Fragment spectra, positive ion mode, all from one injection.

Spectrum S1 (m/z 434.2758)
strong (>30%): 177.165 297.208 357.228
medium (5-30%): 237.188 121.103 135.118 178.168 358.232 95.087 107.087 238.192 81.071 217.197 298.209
C21H40NO8+; most likely C21H36O8 as [M+NH4]+. No structure assigned. Likely class: Carboxylic acids and derivatives. It comes off at 5.7 min.
Candidates for C21H36O8 [M+NH4]+, with the chance of each: 8% [7-acetyloxy-4,4-bis(3-acetyloxypropyl)heptyl] acetate, CC(=O)OCCCC(CCCOC(C)=O)(CCCOC(C)=O)CCCOC(C)=O | 5% [(2S,3S,4R)-2,3,4-triacetyloxytridecyl] acetate, CCCCCCCCCC(OC(C)=O)C(OC(C)=O)C(COC(C)=O)OC(C)=O | 87% none of these

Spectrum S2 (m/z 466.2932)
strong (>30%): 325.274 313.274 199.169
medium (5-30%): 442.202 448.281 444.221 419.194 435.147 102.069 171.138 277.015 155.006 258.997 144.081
Level 3: LPE 17:1 | C22H44NO7P | [M+H]+. It comes off at 5.7 min.

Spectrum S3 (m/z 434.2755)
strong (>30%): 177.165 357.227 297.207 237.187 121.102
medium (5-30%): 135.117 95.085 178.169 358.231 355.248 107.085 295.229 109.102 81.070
C21H40NO8+; most likely C21H36O8 as [M+NH4]+. No structure assigned. Likely class: Carboxylic acids and derivatives. It comes off at 5.7 min.
Candidates for C21H36O8 [M+NH4]+, with the chance of each: 8% [7-acetyloxy-4,4-bis(3-acetyloxypropyl)heptyl] acetate, CC(=O)OCCCC(CCCOC(C)=O)(CCCOC(C)=O)CCCOC(C)=O | 5% [(2S,3S,4R)-2,3,4-triacetyloxytridecyl] acetate, CCCCCCCCCC(OC(C)=O)C(OC(C)=O)C(COC(C)=O)OC(C)=O | 87% none of these

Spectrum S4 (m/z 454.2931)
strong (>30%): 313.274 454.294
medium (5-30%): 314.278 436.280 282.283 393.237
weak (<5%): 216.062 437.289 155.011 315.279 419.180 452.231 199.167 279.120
lysophosphatidylethanolamine; LPE 16:0; C21H44NO7P; [M+H]+. The spectrum gives chain length, not branching or attachment site. It comes off at 5.7 min.

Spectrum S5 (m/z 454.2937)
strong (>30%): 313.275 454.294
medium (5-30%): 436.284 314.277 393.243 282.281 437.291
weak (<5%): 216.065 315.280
Fragments are those of a lysophosphatidylethanolamine. Mass fits LPE 16:0, C21H44NO7P, as [M+H]+. It comes off at 5.8 min.

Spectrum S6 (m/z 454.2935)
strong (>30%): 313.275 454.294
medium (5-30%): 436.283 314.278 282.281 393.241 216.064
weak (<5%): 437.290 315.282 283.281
Lipid: LPE 16:0 (C21H44NO7P, [M+H]+). The spectrum gives chain length, not branching or attachment site. It comes off at 5.8 min.

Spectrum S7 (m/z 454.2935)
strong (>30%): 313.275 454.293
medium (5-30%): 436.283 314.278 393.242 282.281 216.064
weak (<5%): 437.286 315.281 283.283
Fragments are those of a lysophosphatidylethanolamine. Mass fits LPE 16:0, C21H44NO7P, as [M+H]+. The spectrum gives chain length, not branching or attachment site. It comes off at 5.8 min.

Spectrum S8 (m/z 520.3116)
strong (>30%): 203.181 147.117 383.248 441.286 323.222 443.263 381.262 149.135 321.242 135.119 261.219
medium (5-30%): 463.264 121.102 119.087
Composition C25H46NO10+; not identified further. It comes off at 5.8 min.

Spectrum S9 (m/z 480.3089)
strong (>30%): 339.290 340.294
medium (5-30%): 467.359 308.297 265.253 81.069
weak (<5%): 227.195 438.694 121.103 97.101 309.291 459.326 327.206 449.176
LPE 18:1, C23H46NO7P, [M+H]+; lysophosphatidylethanolamine by its class-specific fragments. It comes off at 5.8 min.

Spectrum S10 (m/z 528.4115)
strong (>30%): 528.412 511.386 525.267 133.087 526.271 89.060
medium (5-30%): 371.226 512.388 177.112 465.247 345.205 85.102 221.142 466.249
C26H58NO9+; most likely C26H54O9 as [M+NH4]+. No structure assigned. Likely class: Organooxygen compounds. It comes off at 5.9 min.
Candidates for C26H54O9 [M+NH4]+, with the chance of each: 45% CCCCCCCCCCOCCOCCOCCOCCOCCOCCOCCOCCO | 5% CC(C)CCCCCCCOCCOCCOCCOCCOCCOCCOCCOCCO | 4% CCCCCC(CCC)COCCOCCOCCOCCOCCOCCOCCOCCO | 46% none of these

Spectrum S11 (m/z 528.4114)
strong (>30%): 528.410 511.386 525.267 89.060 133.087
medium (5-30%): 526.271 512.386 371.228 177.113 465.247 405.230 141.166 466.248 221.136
C26H58NO9+; most likely C26H54O9 as [M+NH4]+. No structure assigned. Likely class: Organooxygen compounds. It comes off at 5.9 min.
Candidates for C26H54O9 [M+NH4]+, with the chance of each: 45% CCCCCCCCCCOCCOCCOCCOCCOCCOCCOCCOCCO | 5% CC(C)CCCCCCCOCCOCCOCCOCCOCCOCCOCCOCCO | 4% CCCCCC(CCC)COCCOCCOCCOCCOCCOCCOCCOCCO | 46% none of these

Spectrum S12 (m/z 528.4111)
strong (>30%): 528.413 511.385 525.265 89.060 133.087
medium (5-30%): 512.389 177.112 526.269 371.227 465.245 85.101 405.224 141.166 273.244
C26H58NO9+; most likely C26H54O9 as [M+NH4]+. No structure assigned. Likely class: Organooxygen compounds. It comes off at 5.9 min.
Candidates for C26H54O9 [M+NH4]+, with the chance of each: 45% CCCCCCCCCCOCCOCCOCCOCCOCCOCCOCCOCCO | 5% CC(C)CCCCCCCOCCOCCOCCOCCOCCOCCOCCOCCO | 4% CCCCCC(CCC)COCCOCCOCCOCCOCCOCCOCCOCCO | 46% none of these

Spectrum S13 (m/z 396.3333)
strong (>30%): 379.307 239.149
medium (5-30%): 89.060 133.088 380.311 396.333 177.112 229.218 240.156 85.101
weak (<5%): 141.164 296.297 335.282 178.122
Composition C20H46NO6+; not identified further. Likely class: Organooxygen compounds. It comes off at 5.9 min.

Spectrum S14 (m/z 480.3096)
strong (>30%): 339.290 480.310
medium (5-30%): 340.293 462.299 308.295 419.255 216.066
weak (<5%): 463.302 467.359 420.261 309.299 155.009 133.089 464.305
Fragments are those of a lysophosphatidylethanolamine. Mass fits LPE 18:1, C23H46NO7P, as [M+H]+. It comes off at 5.9 min.

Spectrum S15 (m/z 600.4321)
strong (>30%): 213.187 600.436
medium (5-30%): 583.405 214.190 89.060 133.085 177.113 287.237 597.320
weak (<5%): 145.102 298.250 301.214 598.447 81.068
C29H62NO11+; most likely C29H58O11 as [M+NH4]+. No structure assigned. It comes off at 5.9 min.
Candidates for C29H58O11 [M+NH4]+, with the chance of each: 19% CCCCCCCCCCC(=O)OCCOCCOCCOCCOCCOCCOCCOCCOCCO (in silico) | 81% none of these

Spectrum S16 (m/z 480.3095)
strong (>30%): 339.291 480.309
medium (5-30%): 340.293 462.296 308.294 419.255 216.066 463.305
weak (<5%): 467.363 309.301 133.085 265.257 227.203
LPE 18:1, C23H46NO7P, [M+H]+; lysophosphatidylethanolamine by its class-specific fragments. Double-bond position and branching are not determined. It comes off at 5.9 min.

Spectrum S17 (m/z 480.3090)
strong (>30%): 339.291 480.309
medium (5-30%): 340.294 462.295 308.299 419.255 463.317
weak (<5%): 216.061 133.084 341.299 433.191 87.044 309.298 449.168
Lipid: LPE 18:1 (C23H46NO7P, [M+H]+). It comes off at 5.9 min.

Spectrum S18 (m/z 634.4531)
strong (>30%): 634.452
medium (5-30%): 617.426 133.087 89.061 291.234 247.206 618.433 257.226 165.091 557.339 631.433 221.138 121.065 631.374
Composition C33H64NO10+; not identified further. It comes off at 6.4 min.

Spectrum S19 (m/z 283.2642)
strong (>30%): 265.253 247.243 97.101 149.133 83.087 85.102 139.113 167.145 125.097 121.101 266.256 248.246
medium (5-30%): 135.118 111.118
Composition C18H35O2+; not identified further. It comes off at 6.4 min.

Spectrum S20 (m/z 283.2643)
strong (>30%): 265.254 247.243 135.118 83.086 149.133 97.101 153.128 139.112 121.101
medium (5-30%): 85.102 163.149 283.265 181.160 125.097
Composition C18H35O2+; not identified further. It comes off at 6.4 min.

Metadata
Organism: Homo sapiens
Instrument: maXis impact HD
Preparation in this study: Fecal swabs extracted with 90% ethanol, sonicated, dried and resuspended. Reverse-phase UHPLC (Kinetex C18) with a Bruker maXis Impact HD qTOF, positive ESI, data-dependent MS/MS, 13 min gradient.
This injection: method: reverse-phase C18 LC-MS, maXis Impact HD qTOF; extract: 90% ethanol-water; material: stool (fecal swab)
Study: American Gut Phase 1 - Metabolomics
Accession: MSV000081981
